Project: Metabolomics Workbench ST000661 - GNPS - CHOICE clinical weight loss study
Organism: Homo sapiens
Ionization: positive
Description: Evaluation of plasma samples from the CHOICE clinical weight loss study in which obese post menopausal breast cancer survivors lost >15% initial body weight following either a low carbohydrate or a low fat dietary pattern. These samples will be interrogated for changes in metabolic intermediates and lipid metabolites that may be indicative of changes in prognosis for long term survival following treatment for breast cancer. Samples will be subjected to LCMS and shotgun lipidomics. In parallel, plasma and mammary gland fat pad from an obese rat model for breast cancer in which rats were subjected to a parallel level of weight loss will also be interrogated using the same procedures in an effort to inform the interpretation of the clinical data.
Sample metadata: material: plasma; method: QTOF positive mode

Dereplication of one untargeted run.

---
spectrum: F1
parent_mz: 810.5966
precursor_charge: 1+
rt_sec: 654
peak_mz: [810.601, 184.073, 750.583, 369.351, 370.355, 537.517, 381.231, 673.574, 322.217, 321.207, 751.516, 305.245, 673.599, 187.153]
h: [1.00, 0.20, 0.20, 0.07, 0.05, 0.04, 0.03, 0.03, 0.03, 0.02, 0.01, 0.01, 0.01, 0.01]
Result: [M+H]+ of PC 38:4, C46H84NO8P (rule-based lipid annotation).
Assigned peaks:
- 810.601 C46H85NO8P+ (precursor)
- 750.583 C44H81NO6P+
- 381.231 C24H31NO3+•
- 369.351 C27H45+
- 322.217 C22H28NO+
- 321.207 C19H29O4+
- 184.073 C5H15NO4P+

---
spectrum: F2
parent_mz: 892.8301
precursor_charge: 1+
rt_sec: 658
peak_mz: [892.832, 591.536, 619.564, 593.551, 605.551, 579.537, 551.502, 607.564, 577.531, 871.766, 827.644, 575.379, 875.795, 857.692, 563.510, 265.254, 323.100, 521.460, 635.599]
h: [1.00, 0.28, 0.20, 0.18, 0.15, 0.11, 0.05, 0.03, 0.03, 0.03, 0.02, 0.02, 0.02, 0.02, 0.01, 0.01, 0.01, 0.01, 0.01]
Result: Level 3: TG 53:1 | C56H106O6 | [M+NH4]+.
Assigned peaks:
- 892.832 C56H110NO6+ (precursor)
- 619.564 C40H75O4+
- 607.564 C39H75O4+
- 605.551 C39H73O4+
- 593.551 C38H73O4+
- 591.536 C38H71O4+
- 579.537 C37H71O4+
- 551.502 C35H67O4+

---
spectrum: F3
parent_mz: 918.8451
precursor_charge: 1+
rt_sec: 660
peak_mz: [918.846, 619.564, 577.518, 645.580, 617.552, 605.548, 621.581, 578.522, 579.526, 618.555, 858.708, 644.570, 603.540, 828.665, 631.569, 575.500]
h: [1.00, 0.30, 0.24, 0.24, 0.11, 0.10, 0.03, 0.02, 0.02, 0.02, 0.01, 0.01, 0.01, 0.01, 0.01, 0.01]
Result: Level 3: TG 55:2 | C58H108O6 | [M+NH4]+. Sum composition; the individual chains are not resolved.
Assigned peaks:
- 918.846 C58H112NO6+ (precursor)
- 645.580 C42H77O4+
- 621.581 C40H77O4+
- 619.564 C40H75O4+
- 617.552 C40H73O4+
- 605.548 C39H73O4+
- 577.518 C37H69O4+

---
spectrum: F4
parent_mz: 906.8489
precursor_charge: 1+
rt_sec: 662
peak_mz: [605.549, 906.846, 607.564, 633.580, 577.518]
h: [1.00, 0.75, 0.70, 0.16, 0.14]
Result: [M+NH4]+ of TG 54:1, C57H108O6 (rule-based lipid annotation). Only the total of carbons and double bonds is known.
Assigned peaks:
- 906.846 C57H112NO6+ (precursor)
- 633.580 C41H77O4+
- 607.564 C39H75O4+
- 605.549 C39H73O4+
- 577.518 C37H69O4+

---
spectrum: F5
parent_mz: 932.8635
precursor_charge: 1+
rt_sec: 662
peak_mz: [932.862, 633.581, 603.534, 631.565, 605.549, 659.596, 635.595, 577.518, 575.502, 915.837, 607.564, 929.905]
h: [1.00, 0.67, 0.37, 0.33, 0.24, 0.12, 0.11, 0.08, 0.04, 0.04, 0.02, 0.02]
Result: triacylglycerol; TG 56:2; C59H110O6; [M+NH4]+.
Assigned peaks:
- 932.862 C59H114NO6+ (precursor)
- 915.837 C59H111O6+
- 659.596 C43H79O4+
- 635.595 C41H79O4+
- 633.581 C41H77O4+
- 631.565 C41H75O4+
- 605.549 C39H73O4+
- 603.534 C39H71O4+
- 577.518 C37H69O4+
- 575.502 C37H67O4+

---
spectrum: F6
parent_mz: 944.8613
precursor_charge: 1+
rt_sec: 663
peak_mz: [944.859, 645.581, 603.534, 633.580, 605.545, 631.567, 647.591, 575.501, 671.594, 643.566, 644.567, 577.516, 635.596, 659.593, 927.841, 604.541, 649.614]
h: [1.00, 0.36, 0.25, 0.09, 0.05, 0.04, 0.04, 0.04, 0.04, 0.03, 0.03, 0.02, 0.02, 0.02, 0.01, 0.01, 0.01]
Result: Lipid: TG 57:3 (C60H110O6, [M+NH4]+).
Assigned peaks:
- 944.859 C60H114NO6+ (precursor)
- 927.841 C60H111O6+
- 645.581 C42H77O4+
- 643.566 C42H75O4+
- 635.596 C41H79O4+
- 633.580 C41H77O4+
- 631.567 C41H75O4+
- 603.534 C39H71O4+

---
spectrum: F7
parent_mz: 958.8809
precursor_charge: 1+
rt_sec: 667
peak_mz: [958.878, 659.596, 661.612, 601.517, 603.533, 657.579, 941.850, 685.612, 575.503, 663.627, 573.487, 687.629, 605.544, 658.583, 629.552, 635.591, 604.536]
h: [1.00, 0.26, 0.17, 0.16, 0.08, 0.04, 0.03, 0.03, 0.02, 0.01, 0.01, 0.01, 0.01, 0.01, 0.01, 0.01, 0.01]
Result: Lipid: TG 58:3 (C61H112O6, [M+NH4]+). Sum composition; the individual chains are not resolved.
Assigned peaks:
- 958.878 C61H116NO6+ (precursor)
- 941.850 C61H113O6+
- 687.629 C45H83O4+
- 685.612 C45H81O4+
- 663.627 C43H83O4+
- 661.612 C43H81O4+
- 659.596 C43H79O4+
- 657.579 C43H77O4+
- 603.533 C39H71O4+
- 601.517 C39H69O4+
- 575.503 C37H67O4+
- 573.487 C37H65O4+

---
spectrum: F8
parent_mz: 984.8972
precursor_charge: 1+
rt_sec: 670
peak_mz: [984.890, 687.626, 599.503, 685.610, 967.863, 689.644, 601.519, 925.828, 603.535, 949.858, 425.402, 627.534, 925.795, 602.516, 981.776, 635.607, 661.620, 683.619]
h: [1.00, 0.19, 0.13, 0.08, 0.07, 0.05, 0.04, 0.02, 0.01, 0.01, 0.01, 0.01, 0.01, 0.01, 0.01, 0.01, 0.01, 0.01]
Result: triacylglycerol; TG 60:4; C63H114O6; [M+NH4]+.
Assigned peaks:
- 984.890 C63H118NO6+ (precursor)
- 949.858 C63H113O5+
- 925.828 C60H109O6+
- 689.644 C45H85O4+
- 627.534 C41H71O4+
- 603.535 C39H71O4+
- 602.516 C38H68NO4+
- 601.519 C39H69O4+
- 599.503 C39H67O4+

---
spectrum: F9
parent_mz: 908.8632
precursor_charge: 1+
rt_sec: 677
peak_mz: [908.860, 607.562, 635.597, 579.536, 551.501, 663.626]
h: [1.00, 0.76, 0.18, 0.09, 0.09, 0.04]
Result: [M+NH4]+ of TG 54:0, C57H110O6 (rule-based lipid annotation). Sum composition; the individual chains are not resolved.
Assigned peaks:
- 908.860 C57H114NO6+ (precursor)
- 635.597 C41H79O4+
- 579.536 C37H71O4+
- 551.501 C35H67O4+

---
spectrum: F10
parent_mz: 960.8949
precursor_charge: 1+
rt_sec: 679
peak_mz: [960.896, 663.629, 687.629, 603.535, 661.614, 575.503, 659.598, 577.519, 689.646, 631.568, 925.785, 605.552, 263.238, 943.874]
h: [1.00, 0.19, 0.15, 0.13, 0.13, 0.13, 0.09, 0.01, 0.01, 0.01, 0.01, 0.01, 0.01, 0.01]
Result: triacylglycerol; TG 58:2; C61H114O6; [M+NH4]+. Sum composition; the individual chains are not resolved.
Assigned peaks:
- 960.896 C61H118NO6+ (precursor)
- 689.646 C45H85O4+
- 687.629 C45H83O4+
- 663.629 C43H83O4+
- 661.614 C43H81O4+
- 659.598 C43H79O4+
- 631.568 C41H75O4+
- 605.552 C39H73O4+
- 603.535 C39H71O4+
- 577.519 C37H69O4+
- 575.503 C37H67O4+
- 263.238 C18H31O+

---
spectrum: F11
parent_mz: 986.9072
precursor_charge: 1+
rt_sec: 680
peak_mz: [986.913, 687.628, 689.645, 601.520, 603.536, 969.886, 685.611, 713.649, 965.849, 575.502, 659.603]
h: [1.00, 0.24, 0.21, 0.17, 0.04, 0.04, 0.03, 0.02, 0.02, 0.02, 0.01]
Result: Level 3: TG 60:3 | C63H116O6 | [M+NH4]+.
Assigned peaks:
- 986.913 C63H120NO6+ (precursor)
- 969.886 C63H117O6+
- 689.645 C45H85O4+
- 687.628 C45H83O4+
- 685.611 C45H81O4+
- 603.536 C39H71O4+
- 601.520 C39H69O4+
- 575.502 C37H67O4+

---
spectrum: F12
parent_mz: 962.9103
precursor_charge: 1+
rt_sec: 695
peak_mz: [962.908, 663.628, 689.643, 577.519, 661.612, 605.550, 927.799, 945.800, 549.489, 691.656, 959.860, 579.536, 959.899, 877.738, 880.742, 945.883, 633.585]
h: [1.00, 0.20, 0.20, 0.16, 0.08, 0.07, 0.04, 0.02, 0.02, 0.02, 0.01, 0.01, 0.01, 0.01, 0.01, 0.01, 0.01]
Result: triacylglycerol; TG 58:1; C61H116O6; [M+NH4]+.
Assigned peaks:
- 962.908 C61H120NO6+ (precursor)
- 689.643 C45H85O4+
- 663.628 C43H83O4+
- 661.612 C43H81O4+
- 605.550 C39H73O4+
- 579.536 C37H71O4+
- 577.519 C37H69O4+
- 549.489 C35H65O4+
